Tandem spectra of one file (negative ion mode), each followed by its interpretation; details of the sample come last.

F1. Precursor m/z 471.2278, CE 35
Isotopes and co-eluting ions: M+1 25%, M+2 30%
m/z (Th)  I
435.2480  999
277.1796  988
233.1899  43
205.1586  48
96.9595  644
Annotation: Fragments: 435.2480 C23H35N2O6-, 277.1796 C17H25O3-. C23H36ClN2O6-; most likely C23H36N2O6 as [M+Cl]-. No structure assigned. Class: Carboxylic acids and derivatives. Observed at 9.8 min.
Possible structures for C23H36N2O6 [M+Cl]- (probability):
  CC(C)(C)c1cc(CCC(=O)OCCNC(=O)C(=O)NCCO)cc(C(C)(C)C)c1O (in silico), p=0.21
  not listed, p=0.79

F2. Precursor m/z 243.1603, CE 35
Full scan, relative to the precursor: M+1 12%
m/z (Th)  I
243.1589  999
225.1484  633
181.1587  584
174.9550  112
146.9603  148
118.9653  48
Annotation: Fragment formulas: 225.1484 C13H21O3-, 181.1587 C12H21O-. Putatively Brassylic acid (C13H24O4, [M-H]-): O=C(O)CCCCCCCCCCCC(=O)O Chain isomers are possible. Compound class: Lipids and lipid-like molecules / Fatty Acyls. Observed at 9.7 min.

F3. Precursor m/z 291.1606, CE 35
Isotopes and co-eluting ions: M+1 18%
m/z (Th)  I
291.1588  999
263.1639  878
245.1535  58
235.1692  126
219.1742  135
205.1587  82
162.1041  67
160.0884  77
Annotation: Fragment formulas: 263.1639 C16H23O3-, 219.1742 C15H23O-. Composition C17H23O4-; not identified further. Observed at 9.8 min.

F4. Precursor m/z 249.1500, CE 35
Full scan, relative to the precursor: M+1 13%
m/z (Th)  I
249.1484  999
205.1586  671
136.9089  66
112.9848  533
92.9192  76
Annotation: C15H21O3-; most likely C15H22O3 as [M-H]-. No structure assigned. Observed at 9.8 min.
Possible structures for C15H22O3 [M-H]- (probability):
  3,5-Di-Tert-Butyl-4-Hydroxybenzoic Acid, CC(C)(C)c1cc(C(=O)O)cc(C(C)(C)C)c1O, p=0.15
  3,5-ditert-butyl-2-hydroxybenzoic acid, CC(C)(C)c1cc(C(=O)O)c(O)c(C(C)(C)C)c1, p=0.06
  not listed, p=0.79

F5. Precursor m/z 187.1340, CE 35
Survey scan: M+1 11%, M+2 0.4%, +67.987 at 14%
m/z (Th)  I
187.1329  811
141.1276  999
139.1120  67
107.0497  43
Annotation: Assigned ions: 141.1276 C9H17O-, 139.1120 C9H15O-. Composition C10H19O3-; not identified further. Class: Fatty Acyls. Observed at 9.7 min.

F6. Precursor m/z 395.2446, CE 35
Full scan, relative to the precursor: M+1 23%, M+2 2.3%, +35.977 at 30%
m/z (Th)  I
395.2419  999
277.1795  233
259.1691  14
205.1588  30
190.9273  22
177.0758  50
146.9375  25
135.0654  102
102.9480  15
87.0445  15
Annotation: Composition C22H35O6-; not identified further. Observed at 9.7 min.

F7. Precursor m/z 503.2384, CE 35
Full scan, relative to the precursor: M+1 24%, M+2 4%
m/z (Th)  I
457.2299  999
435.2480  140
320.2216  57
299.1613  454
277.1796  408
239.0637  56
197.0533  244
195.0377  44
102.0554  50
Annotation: C24H36N2NaO8-; most likely C23H36N2O6 as [M-H+HCOONa]-. No structure assigned. Class: Carboxylic acids and derivatives. This ion alone may not settle the call. Observed at 9.8 min.

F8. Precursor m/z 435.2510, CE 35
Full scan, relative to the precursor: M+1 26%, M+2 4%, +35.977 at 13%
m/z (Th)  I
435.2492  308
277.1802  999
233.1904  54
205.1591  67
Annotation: C23H35N2O6-; most likely C23H36N2O6 as [M-H]-. No structure assigned. Class: Carboxylic acids and derivatives. Observed at 9.8 min.
Possible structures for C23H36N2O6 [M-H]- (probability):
  CC(C)(C)c1cc(CCC(=O)OCCNC(=O)C(=O)NCCO)cc(C(C)(C)C)c1O (in silico), p=0.21
  not listed, p=0.79

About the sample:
Source: Homo sapiens
Acquired on: Thermo Fusion Tribrid Orbitrap
Study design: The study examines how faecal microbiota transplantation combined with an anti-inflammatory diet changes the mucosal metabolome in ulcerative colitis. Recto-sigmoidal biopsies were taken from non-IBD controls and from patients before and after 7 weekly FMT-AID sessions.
Run details: clinical group: non-IBD control; treatment: none (non-IBD control); material: colon biopsy; factor: Control; chromatography: Reversed phase; ACQUITY UPLC CSH C18 (100 x 1 mm, 1.7 um)
Data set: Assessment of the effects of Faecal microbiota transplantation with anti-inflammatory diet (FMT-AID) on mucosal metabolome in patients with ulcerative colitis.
